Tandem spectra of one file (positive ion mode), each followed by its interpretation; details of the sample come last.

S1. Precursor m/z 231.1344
# 50-100%
199.1079 [C9H15N2O3+ (CH4O lost)] / 231.1342 [precursor]
# 10-50%
187.1080 [C8H15N2O3+ (C2H4O lost)]
# 0-10%
151.0869 [C8H11N2O+ (C2H8O3 lost)] / 163.0868 [C9H11N2O+ (CH8O3 lost)] / 170.0812 / 181.0975 / 184.0845
Call: Likely formula C10H18N2O4 ([M+H]+, ion C10H19N2O4+). Confidence 0.97. RT 53 s.
Ranked candidates for C10H18N2O4 [M+H]+: 21% COC1=C(NCCO)CC(O)(CO)CC1=N (in silico); 79% something else

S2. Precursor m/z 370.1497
# 50-100%
117.0548 [C5H9O3+]
# 10-50%
103.0392 [C4H7O3+] / 261.1129 [C15H17O4+ (C2H7NO4 lost)] / 267.1444 / 271.1329 / 289.1075 [C16H17O5+ (CH7NO3 lost)] / 289.1436 / 307.1186 [C16H19O6+ (CH5NO2 lost)] / 317.1021 [C17H17O6+ (2 H2O + NH3 lost)] / 317.1391 / 325.1518 [C16H23NO6+•] / 334.1312 / 335.1130 [C17H19O7+ (H2O + NH3 lost)] / 335.1500 / 352.1406 / 353.1242 [C17H21O8+ (NH3 lost)] / 353.1619 / 370.1514 [precursor]
# 0-10%
103.0753 [C5H11O2+] / 201.0917 [C13H13O2+ (C4H11NO6 lost)] / 243.1023 [C15H15O3+ (C2H9NO5 lost)] / 245.1176 [C15H17O3+ (C2H7NO5 lost)] / 271.0991 / 292.1194 / 299.1281 / 306.1367 / 324.1463 / 352.1033
Call: Composition C17H24NO8+; not identified further. Confidence 0.98. RT 232 s.

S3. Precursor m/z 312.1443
# 50-100%
266.1388 [C14H20NO4+ (CH2O2 lost)] / 312.1445 [precursor]
# 10-50%
95.0856 [C7H11+] / 133.1012 [C10H13+ (C5H9NO6 lost)] / 161.0962 [C11H13O+ (C4H9NO5 lost)] / 175.1119 [C12H15O+ (C3H7NO5 lost)] / 193.1224 [C12H17O2+ (C3H5NO4 lost)] / 202.1227 [C13H16NO+ (C2H6O5 lost)] / 203.1069 [C13H15O2+ (C2H7NO4 lost)] / 220.1334 [C13H18NO2+ (C2H4O4 lost)] / 248.1283 [C14H18NO3+ (CH2O2 + H2O lost)] / 294.0976 / 294.1341 [C15H20NO5+ (H2O lost)]
# 0-10%
80.0497 [C5H6N+] / 88.0394 [C3H6NO2+] / 119.0857 [C9H11+ (C6H11NO6 lost)] / 126.0552 [C6H8NO2+ (C9H14O4 lost)] / 145.0860 [C7H13O3+ (C8H9NO3 lost)] / 152.0706 [C8H10NO2+ (C7H12O4 lost)] / 191.1068 [C12H15O2+ (C3H7NO4 lost)] / 198.0759 [C9H12NO4+ (C6H10O2 lost)] / 230.1176 [C14H16NO2+ (CH6O4 lost)] / 252.1595 / 266.1051 / 276.0873 / 276.1235 [C15H18NO4+ (2 H2O lost)] / 294.1718 / 294.2067
Call: Likely formula C15H21NO6 ([M+H]+, ion C15H22NO6+). Confidence 0.99. RT 204 s.
Ranked candidates for C15H21NO6 [M+H]+: 11% Domoic acid, CC(=CC=CC(C)C(=O)O)C1CNC(C(=O)O)C1CC(=O)O; 89% something else

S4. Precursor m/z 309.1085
# 50-100%
291.0981 [C14H15N2O5+ (H2O lost)] / 309.1086 [precursor]
# 10-50%
263.1027 [C13H15N2O4+ (CH2O2 lost)] / 273.0876 [C14H13N2O4+ (2 H2O lost)] / 291.1344
# 0-10%
95.0493 [C6H7O+] / 124.1121 [C8H14N+ (C6H3NO6 lost)] / 127.0504 [C5H7N2O2+ (C9H10O4 lost)] / 159.0805 [C11H11O+ (C3H6N2O5 lost)] / 179.0839 / 202.0861 [C12H12NO2+ (C2H5NO4 lost)] / 219.1134 [C12H15N2O2+ (C2H2O4 lost)] / 220.0975 [C12H14NO3+ (C2H3NO3 lost)] / 235.1098 / 245.0912 / 246.0769 [C13H12NO4+ (CH5NO2 lost)] / 247.1086 [C13H15N2O3+ (CH2O3 lost)] / 247.1451 / 249.0877 [C12H13N2O4+ (C2H4O2 lost)] / 249.1229 / 255.0765 [C14H11N2O3+ (3 H2O lost)] / 263.1384 / 265.1195 [C13H17N2O4+ (CO2 lost)] / 273.1219 / 274.0718 [C14H12NO5+ (H2O + NH3 lost)] / 277.0818 [C13H13N2O5+ (CH4O lost)] / 292.0822 [C14H14NO6+ (NH3 lost)] / 292.1190
Call: Composition C14H17N2O6+; not identified further. Confidence 1.00. RT 93 s.

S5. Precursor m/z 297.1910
# 50-100%
89.0599 [C4H9O2+] / 103.0755 [C5H11O2+ (C8H18O5 lost)]
# 10-50%
103.0391 [C4H7O3+ (C9H22O4 lost)] / 133.0861 [C6H13O3+ (C7H16O4 lost)] / 147.1017 [C7H15O3+ (C6H14O4 lost)] / 191.1064 / 233.1157 / 279.1330 / 280.1185 / 297.1879 [precursor]
# 0-10%
87.0442 [C4H7O2+] / 109.0651 [C7H9O+ (C6H20O6 lost)] / 145.1014 [C11H13+ (C2H16O7 lost)] / 147.0807 [C10H11O+ (C3H18O6 lost)] / 163.0758 [C10H11O2+ (C3H18O5 lost)] / 163.1058 / 173.0961 / 177.0909 / 177.1133 [C8H17O4+ (C5H12O3 lost)] / 187.1114 / 191.0691 / 205.0850 / 215.1071 / 233.0793 / 234.1128 / 251.0890 / 252.1237 / 261.1146
Call: Likely formula C13H28O7 ([M+H]+, ion C13H29O7+). Confidence 0.98. RT 219 s.
Ranked candidates for C13H28O7 [M+H]+: 46% hexaethylene glycol monomethyl ether, COCCOCCOCCOCCOCCOCCO; 54% something else

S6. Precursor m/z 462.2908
# 50-100%
89.0599 [C4H9O2+] / 133.0861 [C6H13O3+]
# 10-50%
87.0443 [C4H7O2+] / 101.0599 [C5H9O2+] / 145.0862 [C7H13O3+] / 177.1124 [C8H17O4+] / 445.2645 [C19H41O11+ (NH3 lost)]
# 0-10%
83.0492 / 99.0443 / 107.0703 / 131.0704 / 151.0968 [C6H15O4+] / 189.1124 [C9H17O4+] / 195.1229 [C8H19O5+] / 207.1229 / 239.1493 / 251.1496 [C11H23O6+] / 363.1043 / 363.1479 / 381.1136 / 391.1419 / 409.1046 / 427.1204
Call: Likely formula C19H40O11 ([M+NH4]+, ion C19H44NO11+). Confidence 1.00. RT 215 s.

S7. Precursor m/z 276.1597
# 50-100%
276.1602 [precursor]
# 0-10%
83.0605 / 85.0286 [C4H5O2+ (C12H17NO lost)] / 85.0650 [C5H9O+ (C11H13NO2 lost)] / 99.0440 [C5H7O2+ (C11H15NO lost)] / 101.0598 [C5H9O2+ (C11H13NO lost)] / 113.0598 [C6H9O2+ (C10H13NO lost)] / 120.0811 [C8H10N+ (C8H12O3 lost)] / 131.0703 [C6H11O3+ (C10H11N lost)] / 163.0755 [C10H11O2+ (C6H11NO lost)] / 167.0704 [C9H11O3+ (C7H11N lost)] / 177.0913 [C11H13O2+ (C5H9NO lost)] / 181.0862 [C10H13O3+ (C6H9N lost)] / 195.1018 [C11H15O3+ (C5H7N lost)] / 205.0860 [C12H13O3+ (C4H9N lost)] / 213.0757 / 214.1594 [C15H20N+ (CH2O3 lost)] / 216.1033 / 216.1392 [C14H18NO+ (C2H4O2 lost)] / 223.0971 / 230.1161 / 230.1557 / 241.0712 / 241.1077 / 258.1143 / 258.1499 [C16H20NO2+ (H2O lost)] / 259.0807 / 259.1158
Call: Composition C16H22NO3+; not identified further. Confidence 1.00. RT 158 s.

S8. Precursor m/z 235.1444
# 50-100%
203.1182 [C12H15N2O+ (CH4O lost)] / 235.1449 [precursor]
# 10-50%
217.1342 [C13H17N2O+ (H2O lost)]
# 0-10%
146.0842 / 175.1241 [C11H15N2+ (C2H4O2 lost)] / 188.0947 / 217.0977
Call: Likely formula C13H18N2O2 ([M+H]+, ion C13H19N2O2+). Confidence 0.73. RT 220 s.

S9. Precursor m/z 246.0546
# 50-100%
200.0491 [C7H10N3O2S+ (CH2O2 lost)] / 246.0547 [precursor]
# 10-50%
95.0605 [C5H7N2+ (C3H5NO4S lost)] / 111.0554 [C5H7N2O+ (C3H5NO3S lost)] / 138.1027 [C7H12N3+ (CO4S lost)]
# 0-10%
88.0395 [C3H6NO2+ (C5H6N2O2S lost)] / 94.0289 / 97.0762 [C5H9N2+ (C3H3NO4S lost)] / 98.0601 [C5H8NO+ (C3H4N2O3S lost)] / 99.0440 / 109.0761 [C6H9N2+ (C2H3NO4S lost)] / 124.0217 [C6H6NS+ (C2H6N2O4 lost)] / 124.0759 / 125.0598 [C7H9O2+ (CH3N3O2S lost)] / 135.0795 / 138.0551 / 142.0862 [C7H12NO2+ (CN2O2S lost)] / 152.0820 [C7H10N3O+ (CH2O3S lost)] / 159.0227 / 182.0815 / 186.0954 / 202.0613 / 204.1052 / 218.0600 [C7H12N3O3S+ (CO lost)] / 228.0665 / 228.0863 / 228.1225 / 229.0979
Call: Best ion formula, uncertain: C8H12N3O4S+. Confidence 0.89. RT 80 s.

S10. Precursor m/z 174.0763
# 50-100%
128.0707 [C6H10NO2+ (CH2O2 lost)] / 132.0657 [C5H10NO3+ (C2H2O lost)]
# 10-50%
86.0602 [C4H8NO+ (C3H4O3 lost)] / 96.0445 [C5H6NO+ (C2H6O3 lost)] / 100.0394 [C4H6NO2+ (C3H6O2 lost)] / 114.0551 [C5H8NO2+ (C2H4O2 lost)] / 142.0500 [C6H8NO3+ (CH4O lost)] / 156.0657 [C7H10NO3+ (H2O lost)] / 174.0763 [precursor]
# 0-10%
88.0759 [C4H10NO+ (C3H2O3 lost)] / 98.0601 [C5H8NO+ (C2H4O3 lost)]
Call: Likely formula C7H11NO4 ([M+H]+, ion C7H12NO4+). Likely class: Carboxylic acids and derivatives. Confidence 1.00. RT 88 s.

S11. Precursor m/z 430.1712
# 50-100%
87.0442 [C4H7O2+]
# 10-50%
89.0599 [C4H9O2+] / 103.0391 [C4H7O3+] / 113.0598 [C6H9O2+] / 131.0704 [C6H11O3+] / 133.0860 [C6H13O3+] / 187.0968 [C9H15O4+] / 331.1187 [C18H19O6+ (CH9NO4 lost)] / 349.1296 / 377.1235 [C19H21O8+ (2 H2O + NH3 lost)] / 395.1343 [C19H23O9+ (H2O + NH3 lost)] / 413.1450 [C19H25O10+ (NH3 lost)]
# 0-10%
95.0494 [C6H7O+] / 177.1125 [C8H17O4+] / 191.0918 [C8H15O5+] / 243.1019 / 285.1130 [C17H17O4+ (C2H11NO6 lost)] / 289.1078 [C16H17O5+ (C3H11NO5 lost)] / 303.1235 [C17H19O5+ (C2H9NO5 lost)] / 313.1075 [C18H17O5+ (CH11NO5 lost)] / 317.1025 [C17H17O6+ (C2H11NO4 lost)] / 335.1135 [C17H19O7+ (C2H9NO3 lost)] / 349.0915 [C17H17O8+ (C2H11NO2 lost)] / 359.1116 / 359.1505 / 367.1408 / 377.1621 / 385.2078
Call: Likely formula C19H24O10 ([M+NH4]+, ion C19H28NO10+). Confidence 0.97. RT 215 s.

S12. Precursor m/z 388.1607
# 50-100%
307.1177 [C16H19O6+ (CH7NO3 lost)] / 335.1126 [C17H19O7+ (2 H2O + NH3 lost)] / 353.1234 [C17H21O8+ (H2O + NH3 lost)]
# 10-50%
86.0966 / 89.0598 [C4H9O2+] / 133.0860 [C6H13O3+] / 215.1066 [C14H15O2+ (C3H11NO7 lost)] / 229.0864 [C14H13O3+ (C3H13NO6 lost)] / 233.1170 [C14H17O3+ (C3H9NO6 lost)] / 243.1015 [C15H15O3+ (C2H11NO6 lost)] / 245.1178 [C15H17O3+ (C2H9NO6 lost)] / 247.0965 [C14H15O4+ (C3H11NO5 lost)] / 261.1126 [C15H17O4+ (C2H9NO5 lost)] / 265.1072 [C14H17O5+ (C3H9NO4 lost)] / 275.0920 [C15H15O5+ (C2H11NO4 lost)] / 279.1230 [C15H19O5+ (C2H7NO4 lost)] / 289.1073 [C16H17O5+ (CH9NO4 lost)] / 289.1437 / 293.1022 [C15H17O6+ (C2H9NO3 lost)] / 307.1539 / 317.1021 [C17H17O6+ (H9NO3 lost)] / 317.1388 / 321.0971 [C16H17O7+ (CH9NO2 lost)] / 325.1288 [C16H21O7+ (CH5NO2 lost)] / 335.1500 / 353.1604 / 371.1315 / 388.1651 [precursor]
Call: Composition C17H26NO9+; not identified further. Likely class: Prenol lipids. Confidence 1.00. RT 243 s.

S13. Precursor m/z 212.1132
# 50-100%
85.0286 [C4H5O2+ (C3H13NO4 lost)] / 127.0392 [C6H7O3+ (CH11NO3 lost)] / 145.0498 [C6H9O4+ (CH9NO2 lost)]
# 10-50%
89.0599 [C4H9O2+ (C3H9NO4 lost)] / 97.0287 [C5H5O2+ (C2H13NO4 lost)] / 194.0807 / 194.1174 / 195.1235
# 0-10%
88.9524 / 99.0440 [C5H7O2+ (C2H11NO4 lost)] / 107.0699 / 110.0600 / 124.0749 / 127.0862 / 133.0863 [C6H13O3+ (CH5NO3 lost)] / 134.0602 / 138.0547 / 151.0969 / 152.0702 / 153.0656 / 163.0598 [C6H11O5+ (CH7NO lost)] / 166.0498 / 166.0853 / 166.1222 / 180.0873 [C6H14NO5+ (CH4O lost)] / 194.0438 / 194.1535
Call: Likely formula C7H14O6 ([M+NH4]+, ion C7H18NO6+). Confidence 0.94. RT 54 s.

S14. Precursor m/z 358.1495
# 50-100%
277.1076 [C15H17O5+ (CH7NO3 lost)] / 305.1025 [C16H17O6+ (2 H2O + NH3 lost)] / 323.1131 [C16H19O7+ (H2O + NH3 lost)] / 341.1232 [C16H21O8+ (NH3 lost)]
# 10-50%
89.0597 [C4H9O2+] / 103.0392 [C4H7O3+] / 173.0959 [C12H13O+ (C4H11NO7 lost)] / 187.1116 [C13H15O+ (C3H9NO7 lost)] / 189.0901 / 203.1069 [C13H15O2+ (C3H9NO6 lost)] / 215.1071 [C14H15O2+ (C2H9NO6 lost)] / 217.0860 [C13H13O3+ (C3H11NO5 lost)] / 231.1024 [C14H15O3+ (C2H9NO5 lost)] / 233.1174 [C14H17O3+ (C2H7NO5 lost)] / 235.0963 [C13H15O4+ (C3H9NO4 lost)] / 249.1127 [C14H17O4+ (C2H7NO4 lost)] / 259.0972 [C15H15O4+ (CH9NO4 lost)] / 259.1339 / 261.1124 [C15H17O4+ (CH7NO4 lost)] / 263.0917 [C14H15O5+ (C2H9NO3 lost)] / 277.1437 / 287.0920 [C16H15O5+ (H9NO3 lost)] / 287.1285 / 295.1173 [C15H19O6+ (CH5NO2 lost)] / 305.1388 / 322.1312 / 323.1498 / 340.1396 [C16H22NO7+ (H2O lost)]
Call: Composition C16H24NO8+; not identified further. Confidence 1.00. RT 216 s.

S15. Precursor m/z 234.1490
# 50-100%
234.1491 [precursor]
# 0-10%
84.0446 [C4H6NO+ (C10H14O lost)] / 97.0652 [C6H9O+ (C8H11NO lost)] / 102.0552 [C4H8NO2+ (C10H12 lost)] / 104.0707 [C4H10NO2+ (C10H10 lost)] / 124.0763 [C7H10NO+ (C7H10O lost)] / 128.0707 [C6H10NO2+ (C8H10 lost)] / 139.0394 / 142.0865 [C7H12NO2+ (C7H8 lost)] / 146.0605 [C9H8NO+ (C5H12O lost)] / 150.0777 / 153.0912 [C9H13O2+ (C5H7N lost)] / 160.1124 [C11H14N+ (C3H6O2 lost)] / 171.1021 / 174.1278 [C12H16N+ (C2H4O2 lost)] / 181.0854 / 184.0977 / 185.0448 / 188.0710 / 188.1065 [C12H14NO+ (C2H6O lost)] / 188.1431 [C13H18N+ (CH2O2 lost)] / 190.1232 [C12H16NO+ (C2H4O lost)] / 199.0968 / 202.1071 / 202.1234 [C13H16NO+ (CH4O lost)] / 216.1021 / 216.1221 / 216.1396
Call: Composition C14H20NO2+; not identified further. Confidence 0.97. RT 179 s.

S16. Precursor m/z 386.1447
# 50-100%
87.0442 [C4H7O2+] / 305.1025 [C16H17O6+ (CH7NO3 lost)] / 333.1341 / 351.1077 [C17H19O8+ (H2O + NH3 lost)] / 351.1450 / 369.1147
# 10-50%
89.0598 [C4H9O2+] / 113.0598 [C6H9O2+] / 117.0547 [C5H9O3+] / 133.0860 [C6H13O3+] / 157.0499 [C7H9O4+] / 173.0961 [C12H13O+] / 201.0918 [C13H13O2+ (C4H11NO7 lost)] / 215.1068 [C14H15O2+ (C3H9NO7 lost)] / 243.1019 [C15H15O3+ (C2H9NO6 lost)] / 259.0970 [C15H15O4+ (C2H9NO5 lost)] / 277.1077 [C15H17O5+ (C2H7NO4 lost)] / 287.0919 [C16H15O5+ (CH9NO4 lost)] / 287.1281 / 305.1387 / 315.0862 [C17H15O6+ (H9NO3 lost)] / 315.1233 / 322.1312 / 323.1130 [C16H19O7+ (CH5NO2 lost)] / 333.0969 [C17H17O7+ (2 H2O + NH3 lost)] / 350.1251 / 368.1318 / 369.1548
Call: Likely formula C17H20O9 ([M+NH4]+, ion C17H24NO9+). Confidence 0.93. RT 207 s.

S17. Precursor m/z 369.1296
# 50-100%
351.1186 [C16H19N2O7+ (H2O lost)] / 369.1289 [precursor]
# 10-50%
261.1227 [C14H17N2O3+ (C2H4O5 lost)] / 277.1154 / 287.0944 / 291.0967 / 305.1100 [C12H19NO8+•] / 306.0976 [C15H16NO6+ (CH5NO2 lost)] / 309.1082 [C14H17N2O6+ (C2H4O2 lost)] / 315.0935 / 323.1230 / 333.1056 / 334.0934 [C16H16NO7+ (H2O + NH3 lost)] / 351.1581 / 352.1006
# 0-10%
110.0603 [C6H8NO+] / 122.0711 / 136.0761 [C8H10NO+] / 173.0961 [C12H13O+ (C4H8N2O7 lost)] / 187.0755 [C12H11O2+ (C4H10N2O6 lost)] / 215.1075 [C14H15O2+ (C2H6N2O6 lost)] / 241.0853 [C15H13O3+ (CH8N2O5 lost)] / 260.0922 [C14H14NO4+ (C2H7NO4 lost)] / 288.0881 / 307.1280 / 319.0917 / 324.1075 [C15H18NO7+ (CH3NO lost)] / 351.0791
Call: Composition C16H21N2O8+; not identified further. Confidence 0.94. RT 110 s.

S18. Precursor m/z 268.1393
# 50-100%
117.0547 [C5H9O3+ (C5H13NO4 lost)]
# 10-50%
101.0598 [C5H9O2+ (C5H13NO5 lost)] / 250.1084
# 0-10%
89.0599 / 113.0596 / 133.0862 [C6H13O3+ (C4H9NO4 lost)] / 204.1015 / 208.0966 / 219.1229 / 222.1129 / 236.0919 / 250.1452 / 250.1797 / 251.1410
Call: Likely formula C10H18O7 ([M+NH4]+, ion C10H22NO7+). Confidence 0.91. RT 243 s.

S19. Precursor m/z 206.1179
# 50-100%
206.1178 [precursor]
# 10-50%
118.0864 [C5H12NO2+ (C7H4 lost)]
# 0-10%
83.0492 [C5H7O+ (C7H9NO lost)] / 86.0601 [C4H8NO+ (C8H8O lost)] / 98.0602 [C5H8NO+ (C7H8O lost)] / 99.0442 [C5H7O2+ (C7H9N lost)] / 112.0758 [C6H10NO+ (C6H6O lost)] / 114.0553 [C5H8NO2+ (C7H8 lost)] / 124.0757 [C7H10NO+ (C5H6O lost)] / 128.0706 [C6H10NO2+ (C6H6 lost)] / 132.0658 / 132.0807 [C9H10N+ (C3H6O2 lost)] / 142.0860 [C7H12NO2+ (C5H4 lost)] / 146.0965 [C10H12N+ (C2H4O2 lost)] / 156.0659 / 156.1022 [C8H14NO2+ (C4H2 lost)] / 160.0758 [C10H10NO+ (C2H6O lost)] / 160.1122 [C11H14N+ (CH2O2 lost)] / 162.0912 / 174.0548 / 174.0760 / 174.1124 / 178.0865 [C10H12NO2+ (C2H4 lost)] / 178.1223 / 183.0066 / 188.0706 / 188.1069 [C12H14NO+ (H2O lost)]
Call: Composition C12H16NO2+; not identified further. Confidence 0.93. RT 64 s.

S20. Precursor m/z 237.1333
# 50-100%
117.0547 [C5H9O3+ (C5H12O3 lost)]
# 10-50%
103.0755 [C5H11O2+ (C5H10O4 lost)] / 153.0548 [C8H9O3+ (C2H12O3 lost)]
Call: Likely formula C10H20O6 ([M+H]+, ion C10H21O6+). Likely class: Carboxylic acids and derivatives. Confidence 0.97. RT 231 s.
Ranked candidates for C10H20O6 [M+H]+: 39% methyl 2-[2-[2-(2-methoxyethoxy)ethoxy]ethoxy]acetate, COCCOCCOCCOCC(=O)OC; 24% 2-[2-(2-methoxyethoxy)ethoxy]ethyl 2-methoxyacetate, COCCOCCOCCOC(=O)COC; 37% something else

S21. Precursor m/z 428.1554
# 50-100%
347.1127 [C18H19O7+ (CH7NO3 lost)] / 375.1452 / 393.1184 [C19H21O9+ (H2O + NH3 lost)] / 393.1568 / 411.1246
# 10-50%
111.0445 [C6H7O2+] / 229.1227 [C15H17O2+ (C4H9NO8 lost)] / 257.1177 [C16H17O3+ (C3H9NO7 lost)] / 273.1127 [C16H17O4+ (C3H9NO6 lost)] / 285.1130 [C17H17O4+ (C2H9NO6 lost)] / 287.0921 [C16H15O5+ (C3H11NO5 lost)] / 287.1281 [C17H19O4+ (C2H7NO6 lost)] / 301.1076 [C17H17O5+ (C2H9NO5 lost)] / 301.1433 [C18H21O4+ (CH5NO6 lost)] / 311.1285 / 315.1229 [C18H19O5+ (CH7NO5 lost)] / 319.1188 [C17H19O6+ (C2H7NO4 lost)] / 329.1021 [C18H17O6+ (CH9NO4 lost)] / 329.1390 / 333.0972 [C17H17O7+ (C2H9NO3 lost)] / 347.1501 / 357.0966 [C19H17O7+ (H9NO3 lost)] / 357.1336 / 365.1230 [C18H21O8+ (CH5NO2 lost)] / 365.1618 / 375.1066 / 392.1337 [C19H22NO8+ (2 H2O lost)] / 410.1391
Call: Composition C19H26NO10+; not identified further. Confidence 0.99. RT 227 s.

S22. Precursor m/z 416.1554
# 50-100%
99.0442 [C5H7O2+]
# 10-50%
89.0598 [C4H9O2+] / 117.0547 [C5H9O3+] / 381.1165
# 0-10%
87.0442 [C4H7O2+] / 103.0391 [C4H7O3+] / 133.0861 [C6H13O3+] / 161.0808 [C7H13O4+] / 215.1068 / 245.1187 / 271.0973 / 273.1123 / 275.0916 / 289.1063 / 299.1275 / 303.1225 / 307.1169 / 317.1011 / 317.1379 / 318.2786 / 335.1115 / 335.1484 / 345.1329 / 353.1218 / 363.1058 / 363.1438 / 381.1548 / 399.1226
Call: Likely formula C18H22O10 ([M+NH4]+, ion C18H26NO10+). Confidence 0.97. RT 236 s.

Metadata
Source given for the study: environmental samples
Acquired on: Q Exactive
Preparation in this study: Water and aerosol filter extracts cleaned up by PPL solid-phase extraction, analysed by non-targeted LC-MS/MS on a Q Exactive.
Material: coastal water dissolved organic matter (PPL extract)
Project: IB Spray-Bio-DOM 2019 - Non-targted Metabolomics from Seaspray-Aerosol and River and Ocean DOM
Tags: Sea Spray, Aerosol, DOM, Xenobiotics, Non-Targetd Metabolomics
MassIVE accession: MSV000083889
